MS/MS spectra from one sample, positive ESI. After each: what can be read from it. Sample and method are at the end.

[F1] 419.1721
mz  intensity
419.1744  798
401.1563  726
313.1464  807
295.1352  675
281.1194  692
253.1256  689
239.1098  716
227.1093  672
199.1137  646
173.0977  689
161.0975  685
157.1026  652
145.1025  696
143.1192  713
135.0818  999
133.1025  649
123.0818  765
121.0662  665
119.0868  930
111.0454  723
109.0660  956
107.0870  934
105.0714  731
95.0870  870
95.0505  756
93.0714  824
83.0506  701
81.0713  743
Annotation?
The ion is C22H27O8+. (p = 1.00). Retention time: 7.0 min.
Peak formulas, by exact mass: 419.1744 C22H27O8+ (precursor) | 313.1464 C19H21O4+ | 295.1352 C19H19O3+ | 281.1194 C18H17O3+ | 239.1098 C16H15O2+ | 227.1093 C15H15O2+ | 199.1137 C14H15O+ | 173.0977 C12H13O+ | 161.0975 C11H13O+ | 157.1026 C12H13+ | 121.0662 C8H9O+ | 119.0868 C9H11+ | 111.0454 C6H7O2+ | 109.0660 C7H9O+ | 107.0870 C8H11+ | 105.0714 C8H9+ | 95.0870 C7H11+ | 95.0505 C6H7O+ | 93.0714 C7H9+ | 83.0506 C5H7O+ | 81.0713 C6H9+

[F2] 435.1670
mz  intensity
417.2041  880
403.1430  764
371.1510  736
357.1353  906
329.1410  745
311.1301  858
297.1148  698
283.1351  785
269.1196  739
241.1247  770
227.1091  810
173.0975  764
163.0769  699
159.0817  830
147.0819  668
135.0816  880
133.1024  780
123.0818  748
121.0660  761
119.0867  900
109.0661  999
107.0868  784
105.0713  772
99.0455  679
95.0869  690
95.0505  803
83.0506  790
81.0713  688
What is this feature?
Likely formula C22H26O9 ([M+H]+, ion C22H27O9+). (p = 0.92). Retention time: 6.4 min.
Peak formulas, by exact mass: 403.1430 C21H23O8+ loss of CH4O | 371.1510 C21H23O6+ loss of CH2O2 + H2O | 357.1353 C20H21O6+ loss of C2H6O3 | 329.1410 C19H21O5+ | 311.1301 C19H19O4+ | 297.1148 C18H17O4+ | 283.1351 C18H19O3+ | 269.1196 C17H17O3+ | 241.1247 C16H17O2+ | 227.1091 C15H15O2+ | 173.0975 C12H13O+ | 163.0769 C10H11O2+ | 159.0817 C11H11O+ | 147.0819 C10H11O+ | 121.0660 C8H9O+ | 119.0867 C9H11+ | 109.0661 C7H9O+ | 107.0868 C8H11+ | 105.0713 C8H9+ | 99.0455 C5H7O2+ | 95.0869 C7H11+ | 95.0505 C6H7O+ | 83.0506 C5H7O+ | 81.0713 C6H9+

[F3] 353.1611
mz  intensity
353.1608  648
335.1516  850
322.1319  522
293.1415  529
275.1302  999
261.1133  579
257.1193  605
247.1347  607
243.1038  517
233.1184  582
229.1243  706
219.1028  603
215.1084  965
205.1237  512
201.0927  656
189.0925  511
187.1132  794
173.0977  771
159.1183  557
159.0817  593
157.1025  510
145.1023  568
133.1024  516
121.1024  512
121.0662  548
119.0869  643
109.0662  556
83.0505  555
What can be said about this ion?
Likely formula C18H24O7 ([M+H]+, ion C18H25O7+). (p = 0.87). Retention time: 7.0 min.
Peak formulas, by exact mass: 353.1608 C18H25O7+ (precursor) | 335.1516 C18H23O6+ loss of H2O | 293.1415 C16H21O5+ loss of C2H4O2 | 275.1302 C16H19O4+ loss of C2H6O3 | 257.1193 C16H17O3+ loss of C2H8O4 | 247.1347 C15H19O3+ | 243.1038 C15H15O3+ | 233.1184 C14H17O3+ | 229.1243 C15H17O2+ | 219.1028 C13H15O3+ | 215.1084 C14H15O2+ | 205.1237 C13H17O2+ | 201.0927 C13H13O2+ | 189.0925 C12H13O2+ | 187.1132 C13H15O+ | 173.0977 C12H13O+ | 159.1183 C12H15+ | 159.0817 C11H11O+ | 157.1025 C12H13+ | 121.0662 C8H9O+ | 119.0869 C9H11+ | 109.0662 C7H9O+ | 83.0505 C5H7O+

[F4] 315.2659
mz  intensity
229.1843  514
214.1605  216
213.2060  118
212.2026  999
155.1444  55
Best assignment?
The ion is C17H35N2O3+. (p = 0.95). Retention time: 6.6 min.
Peak formulas, by exact mass: 229.1843 C16H23N+• | 212.2026 C13H26NO+ | 155.1444 C10H19O+
Candidates for C17H34N2O3 [M+H]+, with the chance of each: 2-[3-(decanoylamino)propyl-dimethylazaniumyl]acetate, CCCCCCCCCC(=O)NCCC[N+](C)(C)CC(=O)[O-], p=0.43 | other, p=0.57

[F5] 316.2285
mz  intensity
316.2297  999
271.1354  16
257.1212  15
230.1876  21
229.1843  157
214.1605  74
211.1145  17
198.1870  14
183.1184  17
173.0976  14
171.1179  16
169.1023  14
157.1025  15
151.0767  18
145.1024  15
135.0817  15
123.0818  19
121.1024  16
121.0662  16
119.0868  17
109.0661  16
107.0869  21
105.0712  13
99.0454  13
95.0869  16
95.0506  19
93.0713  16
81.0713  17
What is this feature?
The ion is C20H30NO2+. (p = 0.91). Retention time: 6.4 min.
Peak formulas, by exact mass: 316.2297 C20H30NO2+ (precursor) | 229.1843 C16H23N+• | 214.1605 C15H20N+ | 198.1870 C12H24NO+ | 183.1184 C14H15+ | 173.0976 C12H13O+ | 171.1179 C13H15+ | 169.1023 C13H13+ | 157.1025 C12H13+ | 151.0767 C9H11O2+ | 121.0662 C8H9O+ | 119.0868 C9H11+ | 109.0661 C7H9O+ | 107.0869 C8H11+ | 105.0712 C8H9+ | 99.0454 C5H7O2+ | 95.0869 C7H11+ | 95.0506 C6H7O+ | 93.0713 C7H9+ | 81.0713 C6H9+

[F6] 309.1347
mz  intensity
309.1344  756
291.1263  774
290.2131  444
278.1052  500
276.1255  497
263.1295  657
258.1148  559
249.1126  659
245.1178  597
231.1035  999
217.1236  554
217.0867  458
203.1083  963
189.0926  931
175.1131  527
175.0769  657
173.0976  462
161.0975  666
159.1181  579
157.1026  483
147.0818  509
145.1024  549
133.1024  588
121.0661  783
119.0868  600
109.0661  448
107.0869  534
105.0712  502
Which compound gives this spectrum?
Likely formula C16H20O6 ([M+H]+, ion C16H21O6+). (p = 0.82). Retention time: 6.4 min.
Peak formulas, by exact mass: 309.1344 C16H21O6+ (precursor) | 291.1263 C16H19O5+ loss of H2O | 263.1295 C15H19O4+ loss of CH2O2 | 231.1035 C14H15O3+ loss of C2H6O3 | 217.1236 C14H17O2+ loss of C2H4O4 | 203.1083 C13H15O2+ | 189.0926 C12H13O2+ | 175.1131 C12H15O+ | 175.0769 C11H11O2+ | 173.0976 C12H13O+ | 161.0975 C11H13O+ | 159.1181 C12H15+ | 157.1026 C12H13+ | 147.0818 C10H11O+ | 121.0661 C8H9O+ | 119.0868 C9H11+ | 109.0661 C7H9O+ | 107.0869 C8H11+ | 105.0712 C8H9+

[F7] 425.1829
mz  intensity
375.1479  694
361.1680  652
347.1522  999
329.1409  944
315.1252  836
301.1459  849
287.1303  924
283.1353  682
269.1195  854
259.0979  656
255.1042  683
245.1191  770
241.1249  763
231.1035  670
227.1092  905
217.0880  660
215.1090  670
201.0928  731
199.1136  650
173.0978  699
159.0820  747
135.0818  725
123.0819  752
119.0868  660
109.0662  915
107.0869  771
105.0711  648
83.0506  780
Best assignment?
The ion is C21H29O9+. (p = 0.99). Retention time: 6.8 min.
Peak formulas, by exact mass: 375.1479 C20H23O7+ loss of CH6O2 | 361.1680 C20H25O6+ loss of CH2O2 + H2O | 347.1522 C19H23O6+ loss of C2H6O3 | 329.1409 C19H21O5+ loss of C2H8O4 | 315.1252 C18H19O5+ | 301.1459 C18H21O4+ | 287.1303 C17H19O4+ | 283.1353 C18H19O3+ | 259.0979 C15H15O4+ | 245.1191 C15H17O3+ | 241.1249 C16H17O2+ | 231.1035 C14H15O3+ | 227.1092 C15H15O2+ | 217.0880 C13H13O3+ | 215.1090 C14H15O2+ | 201.0928 C13H13O2+ | 199.1136 C14H15O+ | 173.0978 C12H13O+ | 159.0820 C11H11O+ | 119.0868 C9H11+ | 109.0662 C7H9O+ | 107.0869 C8H11+ | 105.0711 C8H9+ | 83.0506 C5H7O+

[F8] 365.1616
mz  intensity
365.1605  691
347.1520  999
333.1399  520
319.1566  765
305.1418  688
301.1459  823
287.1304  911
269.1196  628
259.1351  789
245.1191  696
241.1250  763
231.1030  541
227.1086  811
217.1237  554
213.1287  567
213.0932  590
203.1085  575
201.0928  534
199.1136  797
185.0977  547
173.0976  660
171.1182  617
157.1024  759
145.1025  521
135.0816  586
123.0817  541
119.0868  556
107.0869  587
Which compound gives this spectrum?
The ion is C19H25O7+. (p = 1.00). Retention time: 6.7 min.
Peak formulas, by exact mass: 365.1605 C19H25O7+ (precursor) | 347.1520 C19H23O6+ loss of H2O | 319.1566 C18H23O5+ loss of CH2O2 | 305.1418 C17H21O5+ loss of C2H4O2 | 301.1459 C18H21O4+ loss of CH2O2 + H2O | 287.1304 C17H19O4+ loss of C2H6O3 | 269.1196 C17H17O3+ loss of C2H8O4 | 259.1351 C16H19O3+ | 245.1191 C15H17O3+ | 241.1250 C16H17O2+ | 231.1030 C14H15O3+ | 227.1086 C15H15O2+ | 217.1237 C14H17O2+ | 213.1287 C15H17O+ | 213.0932 C14H13O2+ | 203.1085 C13H15O2+ | 201.0928 C13H13O2+ | 199.1136 C14H15O+ | 185.0977 C13H13O+ | 173.0976 C12H13O+ | 171.1182 C13H15+ | 157.1024 C12H13+ | 119.0868 C9H11+ | 107.0869 C8H11+

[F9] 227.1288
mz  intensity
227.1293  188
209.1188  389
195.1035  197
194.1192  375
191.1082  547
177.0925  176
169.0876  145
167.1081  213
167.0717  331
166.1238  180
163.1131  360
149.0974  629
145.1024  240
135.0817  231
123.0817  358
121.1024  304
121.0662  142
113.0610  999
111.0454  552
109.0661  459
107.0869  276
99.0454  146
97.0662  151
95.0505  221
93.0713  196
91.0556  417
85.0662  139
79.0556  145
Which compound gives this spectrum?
Likely formula C12H18O4 ([M+H]+, ion C12H19O4+). (p = 0.95). Retention time: 6.6 min.
Peak formulas, by exact mass: 227.1293 C12H19O4+ (precursor) | 209.1188 C12H17O3+ loss of H2O | 195.1035 C11H15O3+ loss of CH4O | 191.1082 C12H15O2+ loss of 2 H2O | 177.0925 C11H13O2+ loss of CH6O2 | 169.0876 C9H13O3+ loss of C3H6O | 167.1081 C10H15O2+ loss of C2H4O2 | 167.0717 C9H11O3+ loss of C3H8O | 163.1131 C11H15O+ loss of CH2O2 + H2O | 149.0974 C10H13O+ loss of C2H6O3 | 121.0662 C8H9O+ | 113.0610 C6H9O2+ | 111.0454 C6H7O2+ | 109.0661 C7H9O+ | 107.0869 C8H11+ | 99.0454 C5H7O2+ | 97.0662 C6H9O+ | 95.0505 C6H7O+ | 93.0713 C7H9+ | 91.0556 C7H7+ | 85.0662 C5H9O+ | 79.0556 C6H7+

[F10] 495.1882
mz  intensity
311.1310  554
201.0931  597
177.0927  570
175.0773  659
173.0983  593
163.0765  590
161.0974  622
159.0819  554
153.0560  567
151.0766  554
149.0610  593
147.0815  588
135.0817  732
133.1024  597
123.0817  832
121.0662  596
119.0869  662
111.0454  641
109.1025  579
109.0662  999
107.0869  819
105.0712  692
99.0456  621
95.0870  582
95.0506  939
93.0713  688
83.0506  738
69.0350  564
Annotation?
Likely formula C24H30O11 ([M+H]+, ion C24H31O11+). (p = 0.92). Retention time: 6.9 min.
Peak formulas, by exact mass: 311.1310 C19H19O4+ | 201.0931 C13H13O2+ | 177.0927 C11H13O2+ | 175.0773 C11H11O2+ | 173.0983 C12H13O+ | 163.0765 C10H11O2+ | 161.0974 C11H13O+ | 159.0819 C11H11O+ | 153.0560 C8H9O3+ | 151.0766 C9H11O2+ | 149.0610 C9H9O2+ | 147.0815 C10H11O+ | 121.0662 C8H9O+ | 119.0869 C9H11+ | 111.0454 C6H7O2+ | 109.1025 C8H13+ | 109.0662 C7H9O+ | 107.0869 C8H11+ | 105.0712 C8H9+ | 99.0456 C5H7O2+ | 95.0870 C7H11+ | 95.0506 C6H7O+ | 93.0713 C7H9+ | 83.0506 C5H7O+ | 69.0350 C4H5O+

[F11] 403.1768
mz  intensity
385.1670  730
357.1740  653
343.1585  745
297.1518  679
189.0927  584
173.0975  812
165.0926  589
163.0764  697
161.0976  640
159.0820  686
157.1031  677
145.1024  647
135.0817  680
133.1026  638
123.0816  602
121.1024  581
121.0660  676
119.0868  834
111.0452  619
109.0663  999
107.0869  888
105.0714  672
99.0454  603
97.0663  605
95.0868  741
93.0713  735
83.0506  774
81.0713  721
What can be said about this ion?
The ion is C22H27O7+. (p = 1.00). Retention time: 6.7 min.
Peak formulas, by exact mass: 385.1670 C22H25O6+ loss of H2O | 357.1740 C21H25O5+ loss of CH2O2 | 297.1518 C19H21O3+ | 189.0927 C12H13O2+ | 173.0975 C12H13O+ | 165.0926 C10H13O2+ | 163.0764 C10H11O2+ | 161.0976 C11H13O+ | 159.0820 C11H11O+ | 157.1031 C12H13+ | 121.0660 C8H9O+ | 119.0868 C9H11+ | 111.0452 C6H7O2+ | 109.0663 C7H9O+ | 107.0869 C8H11+ | 105.0714 C8H9+ | 99.0454 C5H7O2+ | 97.0663 C6H9O+ | 95.0868 C7H11+ | 93.0713 C7H9+ | 83.0506 C5H7O+ | 81.0713 C6H9+

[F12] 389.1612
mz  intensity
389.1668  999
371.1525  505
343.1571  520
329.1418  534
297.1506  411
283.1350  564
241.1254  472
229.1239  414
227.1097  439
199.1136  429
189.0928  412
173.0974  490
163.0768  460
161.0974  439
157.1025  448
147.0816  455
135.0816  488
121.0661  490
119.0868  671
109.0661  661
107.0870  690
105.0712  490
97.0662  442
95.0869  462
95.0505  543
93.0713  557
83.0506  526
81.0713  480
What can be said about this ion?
The ion is C21H25O7+. (p = 1.00). Retention time: 6.4 min.
Peak formulas, by exact mass: 389.1668 C21H25O7+ (precursor) | 371.1525 C21H23O6+ loss of H2O | 343.1571 C20H23O5+ loss of CH2O2 | 329.1418 C19H21O5+ loss of C2H4O2 | 297.1506 C19H21O3+ loss of C2H4O4 | 283.1350 C18H19O3+ | 241.1254 C16H17O2+ | 229.1239 C15H17O2+ | 199.1136 C14H15O+ | 189.0928 C12H13O2+ | 173.0974 C12H13O+ | 163.0768 C10H11O2+ | 161.0974 C11H13O+ | 157.1025 C12H13+ | 147.0816 C10H11O+ | 121.0661 C8H9O+ | 119.0868 C9H11+ | 109.0661 C7H9O+ | 107.0870 C8H11+ | 105.0712 C8H9+ | 97.0662 C6H9O+ | 95.0869 C7H11+ | 95.0505 C6H7O+ | 93.0713 C7H9+ | 83.0506 C5H7O+ | 81.0713 C6H9+

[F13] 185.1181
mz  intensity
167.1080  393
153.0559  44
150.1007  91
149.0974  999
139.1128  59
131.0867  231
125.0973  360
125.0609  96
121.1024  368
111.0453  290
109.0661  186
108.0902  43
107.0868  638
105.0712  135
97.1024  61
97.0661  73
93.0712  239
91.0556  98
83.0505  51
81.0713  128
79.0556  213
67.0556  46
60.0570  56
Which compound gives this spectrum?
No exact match. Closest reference: 3-hydroxy-4-decenoic acid, CCCCCC=CC(O)CC(=O)O ([M+H-H2O]+ 169.1223), shifted by +15.9949 (+O). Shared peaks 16, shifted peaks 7. That gives C10H17O3+. The link is tentative. Retention time: 6.5 min.
Peak formulas, by exact mass: 167.1080 C10H15O2+ loss of H2O | 149.0974 C10H13O+ loss of 2 H2O | 139.1128 C9H15O+ loss of CH2O2 | 131.0867 C10H11+ loss of 3 H2O | 125.0973 C8H13O+ loss of C2H4O2 | 125.0609 C7H9O2+ loss of C3H8O | 111.0453 C6H7O2+ loss of C4H10O | 109.0661 C7H9O+ loss of C3H8O2 | 107.0868 C8H11+ loss of C2H6O3 | 105.0712 C8H9+ loss of C2H8O3 | 97.0661 C6H9O+ loss of C4H8O2 | 93.0712 C7H9+ loss of C3H8O3 | 91.0556 C7H7+ loss of C3H10O3 | 83.0505 C5H7O+ | 81.0713 C6H9+ | 79.0556 C6H7+ | 67.0556 C5H7+

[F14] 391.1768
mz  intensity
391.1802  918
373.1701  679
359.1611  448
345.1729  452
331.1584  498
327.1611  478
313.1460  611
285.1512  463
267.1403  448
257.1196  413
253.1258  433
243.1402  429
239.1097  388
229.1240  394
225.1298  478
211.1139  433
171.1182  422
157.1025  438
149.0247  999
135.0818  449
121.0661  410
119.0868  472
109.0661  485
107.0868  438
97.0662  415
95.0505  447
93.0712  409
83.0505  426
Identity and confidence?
Likely formula C21H26O7 ([M+H]+, ion C21H27O7+). (p = 0.91). Retention time: 6.8 min.
Peak formulas, by exact mass: 391.1802 C21H27O7+ (precursor) | 345.1729 C20H25O5+ loss of CH2O2 | 327.1611 C20H23O4+ loss of CH2O2 + H2O | 313.1460 C19H21O4+ loss of C2H6O3 | 285.1512 C18H21O3+ | 267.1403 C18H19O2+ | 257.1196 C16H17O3+ | 243.1402 C16H19O2+ | 239.1097 C16H15O2+ | 229.1240 C15H17O2+ | 225.1298 C16H17O+ | 211.1139 C15H15O+ | 171.1182 C13H15+ | 157.1025 C12H13+ | 149.0247 C8H5O3+ | 121.0661 C8H9O+ | 119.0868 C9H11+ | 109.0661 C7H9O+ | 107.0868 C8H11+ | 97.0662 C6H9O+ | 95.0505 C6H7O+ | 93.0712 C7H9+ | 83.0505 C5H7O+

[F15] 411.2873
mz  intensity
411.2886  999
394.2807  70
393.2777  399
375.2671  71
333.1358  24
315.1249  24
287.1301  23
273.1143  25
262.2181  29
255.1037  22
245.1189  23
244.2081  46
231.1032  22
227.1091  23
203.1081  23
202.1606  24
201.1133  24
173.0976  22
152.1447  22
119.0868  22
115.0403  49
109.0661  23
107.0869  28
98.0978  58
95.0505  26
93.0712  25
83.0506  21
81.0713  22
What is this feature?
Ion formula probably C22H39N2O5+. (p = 0.75). Retention time: 6.6 min.
Peak formulas, by exact mass: 411.2886 C22H39N2O5+ (precursor) | 393.2777 C22H37N2O4+ loss of H2O | 375.2671 C22H35N2O3+ loss of 2 H2O | 262.2181 C17H28NO+ | 244.2081 C17H26N+ | 203.1081 C13H15O2+ | 202.1606 C14H20N+ | 201.1133 C10H17O4+ | 173.0976 C12H13O+ | 152.1447 C10H18N+ | 119.0868 C9H11+ | 115.0403 C5H7O3+ | 109.0661 C7H9O+ | 107.0869 C8H11+ | 98.0978 C6H12N+ | 95.0505 C6H7O+ | 93.0712 C7H9+ | 83.0506 C5H7O+ | 81.0713 C6H9+

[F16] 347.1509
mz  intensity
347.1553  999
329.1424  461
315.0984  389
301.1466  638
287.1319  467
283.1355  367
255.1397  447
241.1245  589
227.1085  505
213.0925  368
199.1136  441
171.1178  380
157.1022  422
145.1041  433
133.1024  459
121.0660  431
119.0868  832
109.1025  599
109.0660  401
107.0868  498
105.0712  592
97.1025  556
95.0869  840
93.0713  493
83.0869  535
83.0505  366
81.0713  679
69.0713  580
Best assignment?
The ion is C19H23O6+. May be an in-source fragment. (p = 1.00). Retention time: 6.3 min.
Peak formulas, by exact mass: 347.1553 C19H23O6+ (precursor) | 329.1424 C19H21O5+ loss of H2O | 301.1466 C18H21O4+ loss of CH2O2 | 283.1355 C18H19O3+ loss of CH2O2 + H2O | 255.1397 C17H19O2+ loss of C2H4O4 | 241.1245 C16H17O2+ | 227.1085 C15H15O2+ | 213.0925 C14H13O2+ | 199.1136 C14H15O+ | 171.1178 C13H15+ | 157.1022 C12H13+ | 121.0660 C8H9O+ | 119.0868 C9H11+ | 109.1025 C8H13+ | 109.0660 C7H9O+ | 107.0868 C8H11+ | 105.0712 C8H9+ | 97.1025 C7H13+ | 95.0869 C7H11+ | 93.0713 C7H9+ | 83.0869 C6H11+ | 83.0505 C5H7O+ | 81.0713 C6H9+ | 69.0713 C5H9+

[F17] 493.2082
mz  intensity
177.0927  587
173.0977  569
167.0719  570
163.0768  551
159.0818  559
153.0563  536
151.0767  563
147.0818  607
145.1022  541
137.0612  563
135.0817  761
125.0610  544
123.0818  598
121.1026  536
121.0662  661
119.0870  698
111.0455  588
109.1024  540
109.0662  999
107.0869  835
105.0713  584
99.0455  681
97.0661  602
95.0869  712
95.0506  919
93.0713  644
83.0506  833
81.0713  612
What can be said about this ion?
The ion is C25H33O10+. (p = 0.99). Retention time: 6.7 min.
Peak formulas, by exact mass: 177.0927 C11H13O2+ | 173.0977 C12H13O+ | 167.0719 C9H11O3+ | 163.0768 C10H11O2+ | 159.0818 C11H11O+ | 153.0563 C8H9O3+ | 151.0767 C9H11O2+ | 147.0818 C10H11O+ | 137.0612 C8H9O2+ | 125.0610 C7H9O2+ | 121.0662 C8H9O+ | 119.0870 C9H11+ | 111.0455 C6H7O2+ | 109.1024 C8H13+ | 109.0662 C7H9O+ | 107.0869 C8H11+ | 105.0713 C8H9+ | 99.0455 C5H7O2+ | 97.0661 C6H9O+ | 95.0869 C7H11+ | 95.0506 C6H7O+ | 93.0713 C7H9+ | 83.0506 C5H7O+ | 81.0713 C6H9+

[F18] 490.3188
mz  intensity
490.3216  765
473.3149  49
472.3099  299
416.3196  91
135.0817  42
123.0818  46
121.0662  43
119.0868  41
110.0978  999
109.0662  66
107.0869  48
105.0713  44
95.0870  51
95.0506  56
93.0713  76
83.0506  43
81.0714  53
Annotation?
The ion is C28H44NO6+. (p = 1.00). Retention time: 7.0 min.
Peak formulas, by exact mass: 490.3216 C28H44NO6+ (precursor) | 472.3099 C28H42NO5+ loss of H2O | 416.3196 C26H42NO3+ loss of C2H2O3 | 121.0662 C8H9O+ | 119.0868 C9H11+ | 110.0978 C7H12N+ | 109.0662 C7H9O+ | 107.0869 C8H11+ | 105.0713 C8H9+ | 95.0870 C7H11+ | 95.0506 C6H7O+ | 93.0713 C7H9+ | 83.0506 C5H7O+ | 81.0714 C6H9+

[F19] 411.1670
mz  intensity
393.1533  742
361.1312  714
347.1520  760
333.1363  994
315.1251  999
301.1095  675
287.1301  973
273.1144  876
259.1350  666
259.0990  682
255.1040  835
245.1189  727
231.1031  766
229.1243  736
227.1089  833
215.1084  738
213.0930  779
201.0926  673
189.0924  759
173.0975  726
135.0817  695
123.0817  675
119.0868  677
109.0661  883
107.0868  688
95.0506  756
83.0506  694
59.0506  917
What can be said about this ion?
Likely formula C20H26O9 ([M+H]+, ion C20H27O9+). (p = 0.95). Retention time: 6.4 min.
Peak formulas, by exact mass: 361.1312 C19H21O7+ loss of CH6O2 | 347.1520 C19H23O6+ loss of CH2O2 + H2O | 333.1363 C18H21O6+ loss of C2H6O3 | 315.1251 C18H19O5+ loss of C2H8O4 | 301.1095 C17H17O5+ | 287.1301 C17H19O4+ | 273.1144 C16H17O4+ | 259.1350 C16H19O3+ | 259.0990 C15H15O4+ | 245.1189 C15H17O3+ | 231.1031 C14H15O3+ | 229.1243 C15H17O2+ | 227.1089 C15H15O2+ | 215.1084 C14H15O2+ | 213.0930 C14H13O2+ | 201.0926 C13H13O2+ | 189.0924 C12H13O2+ | 173.0975 C12H13O+ | 119.0868 C9H11+ | 109.0661 C7H9O+ | 107.0868 C8H11+ | 95.0506 C6H7O+ | 83.0506 C5H7O+ | 59.0506 C3H7O+

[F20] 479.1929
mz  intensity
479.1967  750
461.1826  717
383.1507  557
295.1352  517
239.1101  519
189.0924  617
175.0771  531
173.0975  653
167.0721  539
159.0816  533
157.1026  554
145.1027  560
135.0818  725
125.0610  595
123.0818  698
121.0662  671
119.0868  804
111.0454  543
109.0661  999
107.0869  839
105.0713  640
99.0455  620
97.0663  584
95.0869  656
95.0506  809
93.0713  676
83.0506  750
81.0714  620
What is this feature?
Likely formula C24H30O10 ([M+H]+, ion C24H31O10+). (p = 0.91). Retention time: 6.6 min.
Peak formulas, by exact mass: 479.1967 C24H31O10+ (precursor) | 295.1352 C19H19O3+ | 189.0924 C12H13O2+ | 175.0771 C11H11O2+ | 173.0975 C12H13O+ | 167.0721 C9H11O3+ | 159.0816 C11H11O+ | 157.1026 C12H13+ | 125.0610 C7H9O2+ | 121.0662 C8H9O+ | 119.0868 C9H11+ | 111.0454 C6H7O2+ | 109.0661 C7H9O+ | 107.0869 C8H11+ | 105.0713 C8H9+ | 99.0455 C5H7O2+ | 97.0663 C6H9O+ | 95.0869 C7H11+ | 95.0506 C6H7O+ | 93.0713 C7H9+ | 83.0506 C5H7O+ | 81.0714 C6H9+

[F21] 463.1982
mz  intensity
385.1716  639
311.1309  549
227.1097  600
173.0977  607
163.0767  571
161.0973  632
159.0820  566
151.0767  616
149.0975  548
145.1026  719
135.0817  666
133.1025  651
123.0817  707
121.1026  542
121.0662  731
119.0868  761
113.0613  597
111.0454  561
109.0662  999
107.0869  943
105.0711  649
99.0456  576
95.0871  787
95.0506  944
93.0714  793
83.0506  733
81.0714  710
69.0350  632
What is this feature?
The ion is C24H31O9+. (p = 0.99). Retention time: 6.7 min.
Peak formulas, by exact mass: 311.1309 C19H19O4+ | 173.0977 C12H13O+ | 163.0767 C10H11O2+ | 161.0973 C11H13O+ | 159.0820 C11H11O+ | 151.0767 C9H11O2+ | 149.0975 C10H13O+ | 121.0662 C8H9O+ | 119.0868 C9H11+ | 113.0613 C6H9O2+ | 111.0454 C6H7O2+ | 109.0662 C7H9O+ | 107.0869 C8H11+ | 105.0711 C8H9+ | 99.0456 C5H7O2+ | 95.0871 C7H11+ | 95.0506 C6H7O+ | 93.0714 C7H9+ | 83.0506 C5H7O+ | 81.0714 C6H9+ | 69.0350 C4H5O+

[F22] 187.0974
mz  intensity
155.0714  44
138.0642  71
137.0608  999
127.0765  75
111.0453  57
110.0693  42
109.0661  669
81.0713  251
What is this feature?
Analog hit: 2,6-Dimethoxy-4-methylphenol | COc1cc(C)cc(OC)c1O | [M+H]+ | delta +18.0106 | +H2O. 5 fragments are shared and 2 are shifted. That gives C9H15O4+. Reads as water added: a hydrated form, or a less dehydrated ion of the same compound. The scaffold is a hypothesis. Retention time: 6.5 min.
Peak formulas, by exact mass: 155.0714 C8H11O3+ loss of CH4O | 137.0608 C8H9O2+ loss of CH6O2 | 127.0765 C7H11O2+ loss of C2H4O2 | 109.0661 C7H9O+ loss of C2H6O3 | 81.0713 C6H9+

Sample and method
Listed for the study as a whole: Synechococcus, environmental samples
Mass spectrometer: Q Exactive
Sample: method: Pos mode, MS2
Dataset: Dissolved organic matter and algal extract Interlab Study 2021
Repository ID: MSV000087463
